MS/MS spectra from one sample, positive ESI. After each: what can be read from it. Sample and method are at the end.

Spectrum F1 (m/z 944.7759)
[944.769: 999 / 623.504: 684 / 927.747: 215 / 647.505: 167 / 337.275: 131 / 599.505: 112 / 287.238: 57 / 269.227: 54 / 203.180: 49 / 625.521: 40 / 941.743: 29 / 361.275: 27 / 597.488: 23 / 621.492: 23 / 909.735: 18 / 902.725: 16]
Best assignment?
[M+NH4]+ of TG 58:10, C61H98O6 (rule-based lipid annotation). Retention 599 s.
Fragment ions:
203.180: C15H23+
269.227: C20H29+
287.238: C20H31O+
337.275: C21H37O3+
599.505: C39H67O4+
623.504: C41H67O4+
625.521: C41H69O4+
647.505: C43H67O4+
927.747: C61H99O6+ (NH3 lost)
944.769: precursor

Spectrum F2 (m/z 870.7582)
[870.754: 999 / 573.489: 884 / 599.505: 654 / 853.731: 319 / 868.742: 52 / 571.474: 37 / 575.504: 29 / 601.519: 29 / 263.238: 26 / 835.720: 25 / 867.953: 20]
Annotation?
Lipid: TG 52:5 (C55H96O6, [M+NH4]+). Retention 600 s.
Fragment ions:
571.474: C37H63O4+
573.489: C37H65O4+
599.505: C39H67O4+
853.731: C55H97O6+ (NH3 lost)
870.754: precursor

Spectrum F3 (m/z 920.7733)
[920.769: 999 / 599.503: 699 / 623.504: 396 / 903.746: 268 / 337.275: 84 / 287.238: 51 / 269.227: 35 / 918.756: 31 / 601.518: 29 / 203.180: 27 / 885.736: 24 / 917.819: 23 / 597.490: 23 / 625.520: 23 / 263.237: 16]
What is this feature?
triacylglycerol; TG 56:8; C59H98O6; [M+NH4]+. Retention 601 s.
Fragment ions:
269.227: C20H29+
287.238: C20H31O+
337.275: C21H37O3+
599.503: C39H67O4+
601.518: C39H69O4+
623.504: C41H67O4+
903.746: C59H99O6+ (NH3 lost)
920.769: precursor

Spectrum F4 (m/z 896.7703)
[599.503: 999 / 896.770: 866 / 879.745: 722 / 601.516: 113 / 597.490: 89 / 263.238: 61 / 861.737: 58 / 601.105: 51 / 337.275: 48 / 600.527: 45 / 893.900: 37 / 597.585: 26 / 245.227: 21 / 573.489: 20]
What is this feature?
triacylglycerol; TG 54:6; C57H98O6; [M+NH4]+. Retention 604 s.
Fragment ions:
263.238: C18H31O+
337.275: C21H37O3+
597.490: C39H65O4+
599.503: C39H67O4+
601.516: C39H69O4+
861.737: C57H97O5+ (H2O + NH3 lost)
879.745: C57H99O6+ (NH3 lost)
896.770: precursor

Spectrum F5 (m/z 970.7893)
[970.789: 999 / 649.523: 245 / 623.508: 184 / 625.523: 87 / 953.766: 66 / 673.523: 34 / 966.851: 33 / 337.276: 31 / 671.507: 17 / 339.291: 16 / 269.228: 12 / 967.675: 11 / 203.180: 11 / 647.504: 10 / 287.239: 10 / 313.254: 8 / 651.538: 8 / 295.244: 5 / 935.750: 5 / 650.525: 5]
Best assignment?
Lipid: TG 60:11 (C63H100O6, [M+NH4]+). Retention 607 s.
Fragment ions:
203.180: C15H23+
269.228: C20H29+
337.276: C21H37O3+
339.291: C21H39O3+
623.508: C41H67O4+
625.523: C41H69O4+
647.504: C43H67O4+
649.523: C43H69O4+
671.507: C45H67O4+
673.523: C45H69O4+
953.766: C63H101O6+ (NH3 lost)
970.789: precursor

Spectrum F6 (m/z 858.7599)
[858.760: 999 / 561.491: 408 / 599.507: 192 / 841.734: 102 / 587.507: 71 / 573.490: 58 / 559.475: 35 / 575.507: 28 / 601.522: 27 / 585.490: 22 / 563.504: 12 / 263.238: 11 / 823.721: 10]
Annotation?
Level 3: TG 51:4 | C54H96O6 | [M+NH4]+. Retention 608 s.
Fragment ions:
559.475: C36H63O4+
561.491: C36H65O4+
573.490: C37H65O4+
575.507: C37H67O4+
585.490: C38H65O4+
587.507: C38H67O4+
599.507: C39H67O4+
601.522: C39H69O4+
841.734: C54H97O6+ (NH3 lost)
858.760: precursor

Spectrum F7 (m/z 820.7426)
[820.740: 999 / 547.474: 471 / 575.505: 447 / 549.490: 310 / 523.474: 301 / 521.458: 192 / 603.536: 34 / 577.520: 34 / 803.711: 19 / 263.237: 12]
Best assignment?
[M+NH4]+ of TG 48:2, C51H94O6 (rule-based lipid annotation). Retention 610 s.
Fragment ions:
521.458: C33H61O4+
523.474: C33H63O4+
547.474: C35H63O4+
549.490: C35H65O4+
575.505: C37H67O4+
577.520: C37H69O4+
603.536: C39H71O4+
803.711: C51H95O6+ (NH3 lost)
820.740: precursor

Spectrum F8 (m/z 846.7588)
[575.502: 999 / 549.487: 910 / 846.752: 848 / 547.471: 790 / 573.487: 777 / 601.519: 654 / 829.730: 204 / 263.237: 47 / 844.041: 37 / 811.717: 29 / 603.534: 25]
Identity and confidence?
[M+NH4]+ of TG 50:3, C53H96O6 (rule-based lipid annotation). Retention 611 s.
Fragment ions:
263.237: C18H31O+
547.471: C35H63O4+
549.487: C35H65O4+
573.487: C37H65O4+
575.502: C37H67O4+
601.519: C39H69O4+
829.730: C53H97O6+ (NH3 lost)
846.752: precursor

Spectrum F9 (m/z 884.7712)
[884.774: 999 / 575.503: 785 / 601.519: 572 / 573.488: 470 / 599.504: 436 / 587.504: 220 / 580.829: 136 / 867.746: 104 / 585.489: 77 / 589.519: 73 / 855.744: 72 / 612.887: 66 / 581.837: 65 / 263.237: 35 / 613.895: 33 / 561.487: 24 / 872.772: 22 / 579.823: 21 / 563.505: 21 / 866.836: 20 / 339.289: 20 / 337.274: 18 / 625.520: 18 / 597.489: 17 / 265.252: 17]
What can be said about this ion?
Level 3: TG 53:5 | C56H98O6 | [M+NH4]+. Only the total of carbons and double bonds is known. Retention 613 s.
Fragment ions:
263.237: C18H31O+
573.488: C37H65O4+
575.503: C37H67O4+
585.489: C38H65O4+
587.504: C38H67O4+
589.519: C38H69O4+
599.504: C39H67O4+
601.519: C39H69O4+
855.744: C55H99O6+ (CH3N lost)
867.746: C56H99O6+ (NH3 lost)
884.774: precursor

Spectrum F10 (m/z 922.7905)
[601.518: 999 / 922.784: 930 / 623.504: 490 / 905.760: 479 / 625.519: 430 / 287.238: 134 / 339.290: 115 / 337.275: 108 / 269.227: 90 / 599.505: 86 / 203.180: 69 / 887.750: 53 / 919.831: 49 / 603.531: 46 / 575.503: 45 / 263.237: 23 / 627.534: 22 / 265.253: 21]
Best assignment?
triacylglycerol; TG 56:7; C59H100O6; [M+NH4]+. Retention 614 s.
Fragment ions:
203.180: C15H23+
269.227: C20H29+
287.238: C20H31O+
337.275: C21H37O3+
339.290: C21H39O3+
575.503: C37H67O4+
599.505: C39H67O4+
601.518: C39H69O4+
603.531: C39H71O4+
623.504: C41H67O4+
625.519: C41H69O4+
887.750: C59H99O5+ (H2O + NH3 lost)
905.760: C59H101O6+ (NH3 lost)
922.784: precursor

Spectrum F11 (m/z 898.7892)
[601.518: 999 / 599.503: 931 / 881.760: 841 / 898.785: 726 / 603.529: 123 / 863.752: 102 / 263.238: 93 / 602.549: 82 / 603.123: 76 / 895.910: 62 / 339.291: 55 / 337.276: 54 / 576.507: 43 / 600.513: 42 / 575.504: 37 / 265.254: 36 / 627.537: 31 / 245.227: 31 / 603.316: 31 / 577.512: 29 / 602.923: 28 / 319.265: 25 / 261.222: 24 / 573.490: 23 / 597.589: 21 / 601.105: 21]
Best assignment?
[M+NH4]+ of TG 54:5, C57H100O6 (rule-based lipid annotation). Retention 616 s.
Fragment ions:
263.238: C18H31O+
337.276: C21H37O3+
339.291: C21H39O3+
599.503: C39H67O4+
601.518: C39H69O4+
602.549: C39H72NO3+
603.529: C39H71O4+
863.752: C57H99O5+ (H2O + NH3 lost)
881.760: C57H101O6+ (NH3 lost)
898.785: precursor

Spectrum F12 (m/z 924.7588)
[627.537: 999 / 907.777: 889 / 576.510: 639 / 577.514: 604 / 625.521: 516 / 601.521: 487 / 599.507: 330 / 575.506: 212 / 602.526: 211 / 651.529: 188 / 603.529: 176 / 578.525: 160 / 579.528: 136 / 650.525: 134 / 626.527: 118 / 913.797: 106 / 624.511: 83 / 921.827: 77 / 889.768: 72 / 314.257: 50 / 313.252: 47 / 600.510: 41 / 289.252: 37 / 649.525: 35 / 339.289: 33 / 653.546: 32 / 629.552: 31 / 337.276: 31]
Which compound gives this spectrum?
Unassigned. Retention 618 s.

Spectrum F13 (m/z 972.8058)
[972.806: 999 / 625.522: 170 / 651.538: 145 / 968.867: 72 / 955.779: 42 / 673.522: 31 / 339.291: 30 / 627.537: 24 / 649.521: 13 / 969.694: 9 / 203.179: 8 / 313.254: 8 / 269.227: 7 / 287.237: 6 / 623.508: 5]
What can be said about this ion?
[M+NH4]+ of TG 60:10, C63H102O6 (rule-based lipid annotation). Sum composition; the individual chains are not resolved. Retention 619 s.
Fragment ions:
203.179: C15H23+
269.227: C20H29+
313.254: C22H33O+
339.291: C21H39O3+
625.522: C41H69O4+
627.537: C41H71O4+
649.521: C43H69O4+
651.538: C43H71O4+
673.522: C45H69O4+
955.779: C63H103O6+ (NH3 lost)
972.806: precursor

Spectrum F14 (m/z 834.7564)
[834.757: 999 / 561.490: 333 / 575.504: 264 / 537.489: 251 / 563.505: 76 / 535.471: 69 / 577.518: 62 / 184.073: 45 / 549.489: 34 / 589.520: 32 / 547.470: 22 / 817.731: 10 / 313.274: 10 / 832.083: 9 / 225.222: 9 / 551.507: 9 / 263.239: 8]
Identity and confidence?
Level 3: TG 49:2 | C52H96O6 | [M+NH4]+. Sum composition; the individual chains are not resolved. Retention 620 s.
Fragment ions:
535.471: C34H63O4+
537.489: C34H65O4+
547.470: C35H63O4+
549.489: C35H65O4+
561.490: C36H65O4+
563.505: C36H67O4+
575.504: C37H67O4+
577.518: C37H69O4+
589.520: C38H69O4+
834.757: precursor

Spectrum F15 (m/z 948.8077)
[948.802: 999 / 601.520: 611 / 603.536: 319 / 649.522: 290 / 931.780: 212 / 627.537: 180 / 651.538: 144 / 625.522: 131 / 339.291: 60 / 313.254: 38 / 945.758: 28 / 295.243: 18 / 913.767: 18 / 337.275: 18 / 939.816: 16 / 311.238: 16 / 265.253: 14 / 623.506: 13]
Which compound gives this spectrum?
Lipid: TG 58:8 (C61H102O6, [M+NH4]+). Sum composition; the individual chains are not resolved. Retention 622 s.
Fragment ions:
313.254: C22H33O+
339.291: C21H39O3+
601.520: C39H69O4+
603.536: C39H71O4+
625.522: C41H69O4+
627.537: C41H71O4+
649.522: C43H69O4+
651.538: C43H71O4+
931.780: C61H103O6+ (NH3 lost)
948.802: precursor

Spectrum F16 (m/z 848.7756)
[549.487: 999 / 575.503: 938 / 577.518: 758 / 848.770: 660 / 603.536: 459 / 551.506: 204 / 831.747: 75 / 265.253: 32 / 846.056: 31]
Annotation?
Level 3: TG 50:2 | C53H98O6 | [M+NH4]+. Sum composition; the individual chains are not resolved. Retention 623 s.
Fragment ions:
549.487: C35H65O4+
551.506: C35H67O4+
575.503: C37H67O4+
577.518: C37H69O4+
603.536: C39H71O4+
831.747: C53H99O6+ (NH3 lost)
848.770: precursor

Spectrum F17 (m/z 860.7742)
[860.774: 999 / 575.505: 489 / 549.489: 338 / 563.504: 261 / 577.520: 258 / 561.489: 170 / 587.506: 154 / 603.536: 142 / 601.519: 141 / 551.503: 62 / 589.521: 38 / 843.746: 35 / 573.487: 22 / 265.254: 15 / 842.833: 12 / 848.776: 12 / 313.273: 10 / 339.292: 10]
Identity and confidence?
Level 3: TG 51:3 | C54H98O6 | [M+NH4]+. Retention 623 s.
Fragment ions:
549.489: C35H65O4+
551.503: C35H67O4+
561.489: C36H65O4+
563.504: C36H67O4+
573.487: C37H65O4+
575.505: C37H67O4+
577.520: C37H69O4+
587.506: C38H67O4+
589.521: C38H69O4+
601.519: C39H69O4+
603.536: C39H71O4+
843.746: C54H99O6+ (NH3 lost)
860.774: precursor

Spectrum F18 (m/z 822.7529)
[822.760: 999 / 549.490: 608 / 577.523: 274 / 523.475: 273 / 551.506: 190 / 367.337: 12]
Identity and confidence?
Level 3: TG 48:1 | C51H96O6 | [M+NH4]+. Retention 626 s.
Fragment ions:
523.475: C33H63O4+
549.490: C35H65O4+
551.506: C35H67O4+
577.523: C37H69O4+
822.760: precursor

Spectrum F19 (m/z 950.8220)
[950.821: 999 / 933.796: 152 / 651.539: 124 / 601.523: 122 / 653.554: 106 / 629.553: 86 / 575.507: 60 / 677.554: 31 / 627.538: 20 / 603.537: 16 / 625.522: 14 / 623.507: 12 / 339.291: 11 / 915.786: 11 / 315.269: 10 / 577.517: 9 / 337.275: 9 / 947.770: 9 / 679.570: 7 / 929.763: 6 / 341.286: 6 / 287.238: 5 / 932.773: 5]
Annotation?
Level 3: TG 58:7 | C61H104O6 | [M+NH4]+. Retention 627 s.
Fragment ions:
315.269: C22H35O+
337.275: C21H37O3+
339.291: C21H39O3+
575.507: C37H67O4+
577.517: C37H69O4+
601.523: C39H69O4+
603.537: C39H71O4+
623.507: C41H67O4+
625.522: C41H69O4+
627.538: C41H71O4+
629.553: C41H73O4+
651.539: C43H71O4+
653.554: C43H73O4+
677.554: C45H73O4+
679.570: C45H75O4+
915.786: C61H103O5+ (H2O + NH3 lost)
933.796: C61H105O6+ (NH3 lost)
950.821: precursor

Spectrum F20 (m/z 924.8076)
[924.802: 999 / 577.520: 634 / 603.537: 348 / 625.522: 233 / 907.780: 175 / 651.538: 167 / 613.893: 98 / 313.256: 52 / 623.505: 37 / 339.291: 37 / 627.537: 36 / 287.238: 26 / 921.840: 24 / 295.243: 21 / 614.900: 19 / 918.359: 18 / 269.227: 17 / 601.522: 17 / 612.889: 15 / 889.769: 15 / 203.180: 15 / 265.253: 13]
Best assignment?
[M+NH4]+ of TG 56:6, C59H102O6 (rule-based lipid annotation). Retention 629 s.
Fragment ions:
287.238: C20H31O+
339.291: C21H39O3+
577.520: C37H69O4+
603.537: C39H71O4+
623.505: C41H67O4+
625.522: C41H69O4+
627.537: C41H71O4+
651.538: C43H71O4+
907.780: C59H103O6+ (NH3 lost)
924.802: precursor

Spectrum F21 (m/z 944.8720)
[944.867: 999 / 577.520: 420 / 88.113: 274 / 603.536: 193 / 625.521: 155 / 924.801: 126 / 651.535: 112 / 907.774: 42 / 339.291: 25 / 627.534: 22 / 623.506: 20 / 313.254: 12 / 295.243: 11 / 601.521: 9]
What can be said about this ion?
Composition C60H114NO6+; not identified further. Estimated probability 0.93. Retention 630 s.
Fragment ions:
339.291: C21H39O3+
577.520: C37H69O4+
603.536: C39H71O4+
944.867: precursor

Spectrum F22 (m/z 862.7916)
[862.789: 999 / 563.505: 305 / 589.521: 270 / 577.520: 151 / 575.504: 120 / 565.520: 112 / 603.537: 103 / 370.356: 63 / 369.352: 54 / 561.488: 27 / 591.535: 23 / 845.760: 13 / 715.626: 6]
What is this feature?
Lipid: TG 51:2 (C54H100O6, [M+NH4]+). Only the total of carbons and double bonds is known. Retention 635 s.
Fragment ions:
369.352: C27H45+
561.488: C36H65O4+
563.505: C36H67O4+
565.520: C36H69O4+
575.504: C37H67O4+
577.520: C37H69O4+
589.521: C38H69O4+
591.535: C38H71O4+
603.537: C39H71O4+
845.760: C54H101O6+ (NH3 lost)
862.789: precursor

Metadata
Organism: Mus musculus
Sample: time: 10 months; material: plasma; treatment: maternal control diet plus BPA
Study: Metabolomics Workbench ST000670 - GNPS - Exposure to high fat diets and bisphenol
Keywords: Metabolomics Workbench, ST000670, MS analysis
MassIVE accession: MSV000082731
